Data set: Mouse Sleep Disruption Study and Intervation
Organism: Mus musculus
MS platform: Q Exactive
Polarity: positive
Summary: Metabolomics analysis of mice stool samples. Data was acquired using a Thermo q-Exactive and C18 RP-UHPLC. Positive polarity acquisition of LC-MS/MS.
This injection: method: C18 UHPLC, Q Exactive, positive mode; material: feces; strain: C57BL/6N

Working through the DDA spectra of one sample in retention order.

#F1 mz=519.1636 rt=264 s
> 67.0547: 38
> 81.0701: 41 "C6H9+"
> 95.0492: 41 "C6H7O+"
> 97.1013: 37
> 105.0335: 999 "C7H5O+"
> 106.0368: 65
> 107.0491: 459 "C7H7O+"
> 107.0855: 34
> 109.1013: 39
> 121.0285: 62 "C7H5O2+"
> 121.1010: 33
> 125.0960: 55 "C8H13O+"
> 147.0441: 568 "C9H7O2+"
> 148.0475: 43
> 159.0442: 61 "C10H7O2+"
> 163.1117: 33
> 227.1277: 38
> 251.0701: 45 "C16H11O3+"
> 253.0857: 147 "C16H13O3+"
> 265.1436: 41
> 283.1530: 36
-> Ion formula C29H27O9+; adduct and structure open.

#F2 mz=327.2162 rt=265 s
> 67.0546: 270 "C5H7+"
> 71.0858: 132
> 79.0544: 213 "C6H7+"
> 81.0700: 423 "C6H9+"
> 83.0857: 152 "C6H11+"
> 91.0542: 131 "C7H7+"
> 93.0699: 382 "C7H9+"
> 95.0855: 389 "C7H11+"
> 99.0804: 180 "C6H11O+"
> 105.0699: 152 "C8H9+"
> 107.0855: 327 "C8H11+"
> 109.1012: 230 "C8H13+"
> 119.0855: 192 "C9H11+"
> 121.1011: 619 "C9H13+"
> 123.0804: 126 "C8H11O+"
> 131.0855: 181 "C10H11+"
> 133.1011: 238 "C10H13+"
> 135.1168: 407 "C10H15+"
> 145.1012: 177 "C11H13+"
> 147.1168: 218 "C11H15+"
> 149.0961: 123 "C10H13O+"
> 151.1118: 154 "C10H15O+"
> 159.1168: 144 "C12H15+"
> 163.1118: 150 "C11H15O+"
> 171.1166: 128 "C13H15+"
> 175.1117: 175 "C12H15O+"
> 193.1222: 129 "C12H17O2+"
> 227.1796: 140
> 245.1898: 171 "C17H25O+"
> 255.1742: 205 "C18H23O+"
> 263.2003: 415
> 273.1845: 676 "C18H25O2+"
> 274.1880: 160
> 291.1949: 999 "C18H27O3+"
> 292.1982: 235
> 309.2053: 202 "C18H29O4+"
-> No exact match. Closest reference: FA 18:2;O3 ([M+H-H2O]+ 311.2217), shifted by +15.9949 (+O). That gives C18H31O5+. Suggests an extra oxygen (hydroxylated or oxidized form). The scaffold is a hypothesis.

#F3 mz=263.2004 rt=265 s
> 55.0547: 60 "C4H7+"
> 67.0546: 331 "C5H7+"
> 69.0702: 64 "C5H9+"
> 71.0858: 44 "C5H11+"
> 79.0544: 237 "C6H7+"
> 81.0700: 263 "C6H9+"
> 83.0856: 88 "C6H11+"
> 85.0649: 43 "C5H9O+"
> 91.0542: 86 "C7H7+"
> 93.0700: 375 "C7H9+"
> 95.0856: 233 "C7H11+"
> 97.1011: 65 "C7H13+"
> 105.0700: 83 "C8H9+"
> 107.0856: 317 "C8H11+"
> 109.1012: 169 "C8H13+"
> 119.0855: 111 "C9H11+"
> 121.1012: 878 "C9H13+"
> 122.1045: 106
> 125.0961: 53 "C8H13O+"
> 131.0855: 63 "C10H11+"
> 133.1010: 96 "C10H13+"
> 135.1169: 668 "C10H15+"
> 136.1202: 71
> 137.0959: 100 "C9H13O+"
> 145.1011: 88 "C11H13+"
> 147.0441: 53
> 147.1169: 83 "C11H15+"
> 149.0966: 106 "C10H13O+"
> 149.1327: 128 "C11H17+"
> 163.1118: 123 "C11H15O+"
> 167.1067: 54 "C10H15O2+"
> 181.1224: 83 "C11H17O2+"
> 201.1487: 64
> 227.1798: 56 "C17H23+"
> 245.1904: 58 "C17H25O+"
> 263.2005: 999 "C17H27O2+ (precursor)"
-> Ion formula C17H27O2+; adduct and structure open. Co-elutes with F2, which gives this ion as a fragment: possibly formed in the source.

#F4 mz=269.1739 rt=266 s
> 55.0548: 125 "C4H7+"
> 57.0340: 280 "C3H5O+"
> 67.0546: 734 "C5H7+"
> 69.0702: 259 "C5H9+"
> 71.0496: 80 "C4H7O+"
> 79.0545: 311 "C6H7+"
> 81.0701: 999 "C6H9+"
> 83.0493: 112 "C5H7O+"
> 83.0857: 260 "C6H11+"
> 85.0649: 79 "C5H9O+"
> 85.1013: 84 "C6H13+"
> 91.0543: 160 "C7H7+"
> 93.0700: 817 "C7H9+"
> 95.0492: 69
> 95.0856: 332 "C7H11+"
> 97.0649: 186 "C6H9O+"
> 99.0804: 108 "C6H11O+"
> 105.0335: 215
> 105.0699: 74 "C8H9+"
> 106.0369: 203
> 107.0855: 433 "C8H11+"
> 109.1012: 111 "C8H13+"
> 111.0805: 144 "C7H11O+"
> 113.0961: 118 "C7H13O+"
> 117.0698: 137 "C9H9+"
> 121.1012: 390 "C9H13+"
> 131.0855: 147 "C10H11+"
> 133.1012: 208 "C10H13+"
> 135.1168: 183 "C10H15+"
> 149.1326: 620 "C11H17+"
> 150.1361: 87
> 159.1169: 419 "C12H15+"
> 177.1273: 166 "C12H17O+"
> 195.1379: 200
> 251.1637: 84
> 269.1746: 673 "C15H25O4+ (precursor)"
-> Level 3: related to the [M+H-H2O]+ ion of Dodecanedioic acid, O=C(O)CCCCCCCCCCC(=O)O, with +C3H4O (+56.0262 Da). Ion formula C15H25O4+. The formula is firmer than the structure.

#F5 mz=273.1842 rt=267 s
> 67.0545: 139 "C5H7+"
> 81.0701: 157 "C6H9+"
> 91.0542: 148 "C7H7+"
> 93.0700: 114 "C7H9+"
> 95.0856: 146 "C7H11+"
> 105.0699: 87 "C8H9+"
> 107.0858: 113 "C8H11+"
> 109.1013: 103 "C8H13+"
> 111.0442: 145 "C6H7O2+"
> 117.0700: 100 "C9H9+"
> 119.0857: 75 "C9H11+"
> 121.1013: 123 "C9H13+"
> 125.0957: 76 "C8H13O+"
> 131.0854: 231 "C10H11+"
> 133.1012: 83 "C10H13+"
> 135.1172: 112 "C10H15+"
> 145.1014: 208 "C11H13+"
> 147.1170: 94 "C11H15+"
> 153.0914: 76 "C9H13O2+"
> 153.1272: 76 "C10H17O+"
> 159.1169: 134 "C12H15+"
> 163.1117: 171 "C11H15O+"
> 171.1170: 99 "C13H15+"
> 174.1492: 83
> 175.1122: 93 "C12H15O+"
> 181.1225: 177 "C11H17O2+"
> 191.1066: 164 "C12H15O2+"
> 195.1384: 93 "C12H19O2+"
> 227.1280: 184
> 227.1787: 129 "C17H23+"
> 237.1857: 73
> 245.1901: 150 "C17H25O+"
> 254.2478: 105
> 255.1759: 165
> 260.0364: 80
> 273.1850: 999 "C18H25O2+ (precursor)"
-> Ion formula C18H25O2+; adduct and structure open.

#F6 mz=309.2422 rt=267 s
> 55.0547: 227 "C4H7+"
> 67.0546: 601 "C5H7+"
> 69.0702: 257 "C5H9+"
> 71.0858: 985 "C5H11+"
> 79.0544: 351 "C6H7+"
> 81.0700: 580 "C6H9+"
> 83.0857: 297 "C6H11+"
> 85.1012: 252 "C6H13+"
> 91.0542: 215 "C7H7+"
> 93.0699: 605 "C7H9+"
> 95.0491: 211 "C6H7O+"
> 95.0855: 482 "C7H11+"
> 97.1012: 381 "C7H13+"
> 99.0804: 945 "C6H11O+"
> 105.0699: 232 "C8H9+"
> 107.0855: 539 "C8H11+"
> 109.1012: 360 "C8H13+"
> 113.0960: 251 "C7H13O+"
> 119.0855: 264 "C9H11+"
> 121.1011: 417 "C9H13+"
> 125.0960: 464 "C8H13O+"
> 133.1011: 305 "C10H13+"
> 135.1168: 416 "C10H15+"
> 145.1011: 234 "C11H13+"
> 147.1168: 290 "C11H15+"
> 149.1325: 219 "C11H17+"
> 151.1118: 494 "C10H15O+"
> 161.1325: 288 "C12H17+"
> 163.1117: 307 "C11H15O+"
> 165.1275: 272 "C11H17O+"
> 175.1118: 211
> 193.1224: 289 "C12H17O2+"
> 273.1846: 346
> 277.2157: 999 "C18H29O2+"
> 278.2192: 215
> 291.1953: 494
-> Ion formula C19H33O3+; adduct and structure open.

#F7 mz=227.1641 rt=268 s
> 55.0548: 70 "C4H7+"
> 67.0546: 641 "C5H7+"
> 69.0702: 170 "C5H9+"
> 71.0494: 75 "C4H7O+"
> 79.0544: 232 "C6H7+"
> 81.0700: 999 "C6H9+"
> 82.0733: 67
> 83.0493: 64 "C5H7O+"
> 83.0856: 251 "C6H11+"
> 85.0649: 82 "C5H9O+"
> 91.0542: 178 "C7H7+"
> 93.0699: 685 "C7H9+"
> 94.0732: 50
> 95.0492: 47
> 95.0855: 342 "C7H11+"
> 97.0648: 166 "C6H9O+"
> 97.1011: 58 "C7H13+"
> 99.0805: 60 "C6H11O+"
> 105.0699: 60 "C8H9+"
> 107.0855: 358 "C8H11+"
> 109.1011: 57 "C8H13+"
> 111.0804: 120 "C7H11O+"
> 117.0698: 159 "C9H9+"
> 121.1011: 193 "C9H13+"
> 123.1167: 62 "C9H15+"
> 125.0962: 46 "C8H13O+"
> 131.0855: 153 "C10H11+"
> 133.1011: 284 "C10H13+"
> 135.1168: 349 "C10H15+"
> 136.1201: 48
> 149.1325: 698 "C11H17+"
> 150.1359: 82
> 159.1169: 419 "C12H15+"
> 160.1202: 60
> 177.1273: 178
> 195.1378: 227
-> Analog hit: Dodecanedioic acid | O=C(O)CCCCCCCCCCC(=O)O | [M+H-H2O]+ | delta +14.0157 | +CH2. That gives C13H23O3+. The link is tentative.

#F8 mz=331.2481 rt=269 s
> 67.0546: 317 "C5H7+"
> 69.0703: 358 "C5H9+"
> 71.0859: 268 "C5H11+"
> 79.0545: 187 "C6H7+"
> 81.0701: 539 "C6H9+"
> 83.0858: 192 "C6H11+"
> 85.1014: 594 "C6H13+"
> 93.0700: 372 "C7H9+"
> 95.0856: 936 "C7H11+"
> 97.1013: 234 "C7H13+"
> 99.0805: 331 "C6H11O+"
> 107.0856: 290 "C8H11+"
> 109.1013: 293 "C8H13+"
> 113.0961: 975 "C7H13O+"
> 121.1012: 779 "C9H13+"
> 125.0962: 202 "C8H13O+"
> 133.1011: 180 "C10H13+"
> 135.1169: 208 "C10H15+"
> 139.1118: 511 "C9H15O+"
> 147.1170: 361 "C11H15+"
> 149.0599: 355 "C9H9O2+"
> 149.0962: 210 "C10H13O+"
> 151.1119: 198 "C10H15O+"
> 155.1068: 288 "C9H15O2+"
> 157.1225: 230 "C9H17O2+"
> 161.1327: 267 "C12H17+"
> 165.1275: 411 "C11H17O+"
> 167.1068: 208 "C10H15O2+"
> 173.1175: 309 "C9H17O3+"
> 179.1432: 203 "C12H19O+"
> 185.1175: 271 "C10H17O3+"
> 203.1277: 202 "C10H19O4+"
> 277.2159: 810 "C18H29O2+"
> 278.2192: 190
> 295.2263: 999 "C18H31O3+"
> 296.2296: 217
-> C18H35O5+; most likely C18H34O5 as [M+H]+. No structure assigned.

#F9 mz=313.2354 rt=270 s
> 55.0548: 236 "C4H7+"
> 67.0546: 505 "C5H7+"
> 69.0703: 408 "C5H9+"
> 71.0859: 412 "C5H11+"
> 79.0545: 291 "C6H7+"
> 81.0701: 752 "C6H9+"
> 83.0857: 363 "C6H11+"
> 85.1013: 490 "C6H13+"
> 91.0543: 253 "C7H7+"
> 93.0699: 584 "C7H9+"
> 95.0856: 999 "C7H11+"
> 97.0649: 260 "C6H9O+"
> 97.1012: 283 "C7H13+"
> 99.0805: 497 "C6H11O+"
> 105.0700: 252 "C8H9+"
> 107.0856: 400 "C8H11+"
> 109.1013: 440 "C8H13+"
> 113.0961: 708 "C7H13O+"
> 119.0855: 346 "C9H11+"
> 121.1012: 820 "C9H13+"
> 123.1167: 207 "C9H15+"
> 125.0961: 294 "C8H13O+"
> 133.1012: 261 "C10H13+"
> 135.1168: 274 "C10H15+"
> 139.1119: 381 "C9H15O+"
> 144.1382: 264
> 147.1168: 371 "C11H15+"
> 149.0963: 222 "C10H13O+"
> 151.1119: 214 "C10H15O+"
> 165.1276: 283 "C11H17O+"
> 167.1065: 254 "C10H15O2+"
> 276.2034: 259
> 277.2154: 634 "C18H29O2+"
> 279.1955: 283 "C17H27O3+"
> 294.2134: 317
> 295.2257: 583 "C18H31O3+"
-> Ion formula C18H33O4+; adduct and structure open.

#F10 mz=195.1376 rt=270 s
> 55.0548: 127 "C4H7+"
> 58.0656: 67
> 67.0546: 625 "C5H7+"
> 69.0702: 255 "C5H9+"
> 71.0495: 60 "C4H7O+"
> 79.0545: 282 "C6H7+"
> 81.0338: 91 "C5H5O+"
> 81.0701: 999 "C6H9+"
> 82.0734: 79
> 83.0493: 93 "C5H7O+"
> 83.0857: 156 "C6H11+"
> 85.0650: 63 "C5H9O+"
> 91.0543: 270 "C7H7+"
> 93.0700: 657 "C7H9+"
> 95.0856: 360 "C7H11+"
> 97.0648: 132 "C6H9O+"
> 105.0699: 84 "C8H9+"
> 107.0856: 340 "C8H11+"
> 109.1015: 69 "C8H13+"
> 111.0804: 80 "C7H11O+"
> 113.9637: 230
> 117.0699: 170 "C9H9+"
> 121.1012: 180 "C9H13+"
> 123.1168: 95 "C9H15+"
> 131.0856: 152 "C10H11+"
> 131.9746: 81
> 133.1012: 295 "C10H13+"
> 135.0440: 265
> 135.0807: 58 "C9H11O+"
> 135.1168: 405 "C10H15+"
> 145.0284: 88
> 149.1327: 345 "C11H17+"
> 159.1169: 205 "C12H15+"
> 177.0548: 174
> 177.1275: 140 "C12H17O+"
> 195.1377: 313 "C12H19O2+ (precursor)"
-> Ion formula C12H19O2+; adduct and structure open.

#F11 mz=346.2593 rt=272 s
> 55.0542: 72 "C4H7+"
> 67.0546: 128 "C5H7+"
> 69.0702: 59 "C5H9+"
> 71.0859: 80 "C5H11+"
> 79.0544: 68 "C6H7+"
> 81.0701: 137 "C6H9+"
> 83.0857: 148 "C6H11+"
> 91.0543: 77 "C7H7+"
> 93.0699: 100 "C7H9+"
> 95.0492: 101 "C6H7O+"
> 95.0856: 160 "C7H11+"
> 97.1012: 160 "C7H13+"
> 99.0805: 108 "C6H11O+"
> 107.0856: 109 "C8H11+"
> 109.1012: 136 "C8H13+"
> 119.0855: 61 "C9H11+"
> 121.1012: 108 "C9H13+"
> 125.0961: 223 "C8H13O+"
> 133.1012: 66 "C10H13+"
> 135.1168: 73 "C10H15+"
> 139.1117: 102 "C9H15O+"
> 149.0962: 73 "C10H13O+"
> 153.0911: 80 "C9H13O2+"
> 163.1118: 216 "C11H15O+"
> 167.1068: 55 "C10H15O2+"
> 173.1165: 57 "C9H17O3+"
> 189.1122: 167 "C9H17O4+"
> 193.1223: 76
> 195.1380: 88
> 211.1329: 67
> 223.1332: 65
> 275.2002: 170 "C18H27O2+"
> 293.2106: 999 "C18H29O3+"
> 294.2140: 213
> 311.2210: 431 "C18H31O4+"
> 312.2244: 100
-> C18H36NO5+; most likely C18H32O5 as [M+NH4]+. No structure assigned.

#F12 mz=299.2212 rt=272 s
> 55.0547: 100 "C4H7+"
> 57.0340: 122 "C3H5O+"
> 67.0546: 168 "C5H7+"
> 69.0702: 150 "C5H9+"
> 71.0859: 863 "C5H11+"
> 81.0701: 311 "C6H9+"
> 83.0857: 243 "C6H11+"
> 85.0649: 77 "C5H9O+"
> 93.0699: 141 "C7H9+"
> 95.0855: 406 "C7H11+"
> 97.1012: 253 "C7H13+"
> 99.0805: 999 "C6H11O+"
> 100.0837: 64
> 107.0855: 108 "C8H11+"
> 109.1012: 400 "C8H13+"
> 119.0855: 128 "C9H11+"
> 121.1011: 80 "C9H13+"
> 123.0805: 80 "C8H11O+"
> 123.1168: 223 "C9H15+"
> 125.0962: 71 "C8H13O+"
> 127.1117: 65 "C8H15O+"
> 133.1012: 146 "C10H13+"
> 137.0961: 98 "C9H13O+"
> 139.1118: 65 "C9H15O+"
> 147.1168: 93 "C11H15+"
> 151.1118: 147 "C10H15O+"
> 179.1794: 117
> 189.1637: 263
> 207.1745: 120
> 225.1847: 90
> 243.1954: 211
> 263.2003: 244 "C17H27O2+"
> 280.1987: 84
> 281.2106: 408 "C17H29O3+"
> 282.2142: 84
> 299.2209: 514 "C17H31O4+ (precursor)"
-> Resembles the [M+H]+ spectrum of FA 18:2;O (m/z 297.2424); the precursor differs by +O -CH2. Ion C17H31O4+, neutral C17H30O4. Treat the relationship as a lead only.

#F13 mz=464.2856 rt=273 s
> 55.0547: 62 "C4H7+"
> 57.0340: 35
> 67.0546: 77 "C5H7+"
> 69.0339: 40
> 79.0544: 39
> 81.0700: 54 "C6H9+"
> 83.0856: 122 "C6H11+"
> 93.0699: 55 "C7H9+"
> 97.1012: 487 "C7H13+"
> 107.0855: 169 "C8H11+"
> 109.1012: 43 "C8H13+"
> 125.0961: 919 "C8H13O+"
> 126.0994: 70
> 135.0804: 149 "C9H11O+"
> 143.1067: 50 "C8H15O2+"
> 153.0910: 125 "C9H13O2+"
> 157.1222: 31
> 171.1016: 218 "C9H15O3+"
> 189.1121: 663 "C9H17O4+"
> 190.1155: 67
> 203.1277: 338 "C10H19O4+"
> 204.1311: 39
> 227.1279: 919 "C12H19O4+"
> 228.1313: 120
> 245.1382: 999 "C12H21O5+"
> 246.1416: 124
> 259.1537: 645 "C13H23O5+"
> 260.1571: 98
> 397.2222: 57 "C21H33O7+"
> 429.2481: 409 "C22H37O8+"
> 430.2516: 103
> 447.3481: 30
-> C22H42NO9+; most likely C22H38O9 as [M+NH4]+. No structure assigned.
Candidates for C22H38O9 [M+NH4]+, with the chance of each: COC(=O)CCCCCCCC(=O)OCC(O)COC(=O)CCCCCCCC(=O)O (in silico): 0.05; COC(=O)CCCCCCCC(=O)OC(CO)COC(=O)CCCCCCCC(=O)O (in silico): 0.04; COC(=O)CCCCCCCC(=O)OCC(CO)OC(=O)CCCCCCCC(=O)O (in silico): 0.04; something else: 0.87

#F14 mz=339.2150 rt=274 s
> 67.0546: 76 "C5H7+"
> 69.0702: 53 "C5H9+"
> 71.0859: 150 "C5H11+"
> 79.0545: 57 "C6H7+"
> 81.0337: 55 "C5H5O+"
> 81.0701: 133 "C6H9+"
> 83.0856: 63 "C6H11+"
> 91.0541: 66 "C7H7+"
> 93.0699: 109 "C7H9+"
> 95.0491: 110 "C6H7O+"
> 95.0855: 139 "C7H11+"
> 97.1012: 60 "C7H13+"
> 99.0805: 139 "C6H11O+"
> 105.0700: 58 "C8H9+"
> 107.0855: 94 "C8H11+"
> 109.1013: 84 "C8H13+"
> 119.0856: 72 "C9H11+"
> 121.1012: 83 "C9H13+"
> 125.0959: 70 "C8H13O+"
> 131.0854: 54 "C10H11+"
> 133.1012: 81 "C10H13+"
> 135.1169: 66 "C10H15+"
> 137.0961: 54 "C9H13O+"
> 145.1010: 50 "C11H13+"
> 147.1166: 56 "C11H15+"
> 151.1118: 327 "C10H15O+"
> 179.1067: 50 "C11H15O2+"
> 275.1995: 82
> 289.1793: 76
> 293.2105: 285
> 294.2138: 60
> 303.1946: 59
> 305.1740: 59
> 321.2054: 62 "C19H29O4+"
> 321.2428: 117
> 339.2142: 999 "C19H31O5+ (precursor)"
-> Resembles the [M+H]+ spectrum of FA 18:3;O (m/z 295.2268); the precursor differs by +CO2. Likely C19H30O5, observed as [M+H]+. The link is tentative.

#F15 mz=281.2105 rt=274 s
> 55.0548: 137 "C4H7+"
> 57.0704: 145 "C4H9+"
> 67.0546: 299 "C5H7+"
> 69.0702: 199 "C5H9+"
> 71.0859: 443 "C5H11+"
> 79.0545: 175 "C6H7+"
> 81.0701: 367 "C6H9+"
> 83.0858: 147 "C6H11+"
> 91.0543: 144 "C7H7+"
> 93.0699: 297 "C7H9+"
> 95.0492: 146 "C6H7O+"
> 95.0855: 412 "C7H11+"
> 97.0648: 116 "C6H9O+"
> 97.1013: 180 "C7H13+"
> 99.0805: 306 "C6H11O+"
> 105.0701: 114 "C8H9+"
> 107.0856: 236 "C8H11+"
> 109.0649: 74 "C7H9O+"
> 109.1011: 213 "C8H13+"
> 111.0806: 90 "C7H11O+"
> 119.0856: 139 "C9H11+"
> 121.1012: 171 "C9H13+"
> 123.0441: 87
> 123.0803: 110 "C8H11O+"
> 125.0963: 140 "C8H13O+"
> 133.1012: 136 "C10H13+"
> 135.1166: 117 "C10H15+"
> 137.0962: 247 "C9H13O+"
> 147.1172: 100 "C11H15+"
> 149.0961: 188 "C10H13O+"
> 151.1119: 467 "C10H15O+"
> 161.1328: 74 "C12H17+"
> 165.1275: 101 "C11H17O+"
> 263.2004: 871 "C17H27O2+"
> 264.2034: 145
> 281.2107: 999 "C17H29O3+ (precursor)"
-> Level 3: related to FA 18:3;O, with -CH2 (-14.0157 Da). Likely C17H28O3, observed as [M+H]+. Probably one CH2 fewer (demethylated form or lower homolog); the site is not known. The scaffold is a hypothesis. Possibly an in-source product of F12.

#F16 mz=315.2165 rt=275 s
> 55.0548: 150 "C4H7+"
> 67.0546: 405 "C5H7+"
> 69.0703: 239 "C5H9+"
> 71.0495: 177 "C4H7O+"
> 71.0859: 516 "C5H11+"
> 79.0545: 181 "C6H7+"
> 81.0701: 540 "C6H9+"
> 83.0858: 204 "C6H11+"
> 93.0699: 374 "C7H9+"
> 95.0856: 834 "C7H11+"
> 97.1013: 213 "C7H13+"
> 99.0805: 596 "C6H11O+"
> 105.0336: 165 "C7H5O+"
> 107.0856: 301 "C8H11+"
> 109.1012: 388 "C8H13+"
> 113.0961: 420 "C7H13O+"
> 121.1012: 582 "C9H13+"
> 123.1168: 236 "C9H15+"
> 125.0961: 321 "C8H13O+"
> 133.1010: 142 "C10H13+"
> 135.1168: 297 "C10H15+"
> 137.0961: 155 "C9H13O+"
> 139.1118: 314 "C9H15O+"
> 149.0598: 747 "C9H9O2+"
> 149.0963: 179 "C10H13O+"
> 149.1326: 166 "C11H17+"
> 167.1068: 184 "C10H15O2+"
> 205.1951: 196 "C15H25+"
> 233.1901: 225 "C16H25O+"
> 251.2006: 819 "C16H27O2+"
> 252.2038: 179
> 261.1844: 242 "C17H25O2+"
> 279.1953: 999 "C17H27O3+"
> 280.1985: 220
> 297.2052: 403 "C17H29O4+"
> 315.2165: 450 "C17H31O5+ (precursor)"
-> C17H31O5+; most likely C17H30O5 as [M+H]+. No structure assigned.

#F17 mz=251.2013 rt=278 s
> 55.0184: 250 "C3H3O+"
> 55.0548: 154 "C4H7+"
> 67.0547: 229 "C5H7+"
> 69.0339: 69 "C4H5O+"
> 69.0703: 108 "C5H9+"
> 71.0859: 126 "C5H11+"
> 79.0544: 153 "C6H7+"
> 81.0701: 317 "C6H9+"
> 83.0857: 98 "C6H11+"
> 91.0544: 69 "C7H7+"
> 93.0700: 158 "C7H9+"
> 94.0288: 102
> 95.0493: 70 "C6H7O+"
> 95.0855: 226 "C7H11+"
> 97.1012: 136 "C7H13+"
> 99.0803: 87 "C6H11O+"
> 104.1068: 110
> 105.0335: 105 "C7H5O+"
> 105.0699: 64 "C8H9+"
> 106.0368: 71
> 107.0855: 150 "C8H11+"
> 109.0648: 72 "C7H9O+"
> 109.1012: 130 "C8H13+"
> 119.0855: 81 "C9H11+"
> 121.1013: 107 "C9H13+"
> 123.1167: 74 "C9H15+"
> 125.0961: 999 "C8H13O+"
> 126.0997: 74
> 135.0804: 89 "C9H11O+"
> 135.1167: 108 "C10H15+"
> 136.0755: 93
> 159.1166: 95
> 220.1330: 147
> 229.0751: 111
> 233.1534: 85
> 251.2009: 171 "C16H27O2+ (precursor)"
-> Ion formula C16H27O2+; adduct and structure open.

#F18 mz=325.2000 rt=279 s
> 67.0546: 390 "C5H7+"
> 69.0702: 284 "C5H9+"
> 71.0859: 456
> 79.0545: 231 "C6H7+"
> 81.0337: 231 "C5H5O+"
> 81.0701: 542 "C6H9+"
> 83.0857: 385 "C6H11+"
> 93.0700: 385 "C7H9+"
> 95.0856: 633 "C7H11+"
> 97.1013: 264 "C7H13+"
> 99.0805: 424
> 105.0700: 222 "C8H9+"
> 107.0856: 413 "C8H11+"
> 109.1012: 487 "C8H13+"
> 111.0805: 374 "C7H11O+"
> 119.0857: 317 "C9H11+"
> 121.1012: 311 "C9H13+"
> 123.0805: 327 "C8H11O+"
> 125.0961: 364 "C8H13O+"
> 133.1012: 282 "C10H13+"
> 137.0962: 379 "C9H13O+"
> 145.1013: 234 "C11H13+"
> 149.0961: 286 "C10H13O+"
> 151.0755: 699 "C9H11O2+"
> 155.1066: 230 "C9H15O2+"
> 163.1120: 267 "C11H15O+"
> 165.0912: 274 "C10H13O2+"
> 173.1173: 323
> 179.1067: 690 "C11H15O2+"
> 193.1224: 999
> 275.2004: 389
> 289.1798: 492
> 291.1953: 259
> 293.2108: 222
> 307.1896: 327 "C18H27O4+"
> 325.1988: 250 "C18H29O5+ (precursor)"
-> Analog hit: FA 18:3;O2 | [M+H-H2O]+ | delta +31.9898 | +O2. That gives C18H29O5+. Treat the relationship as a lead only.
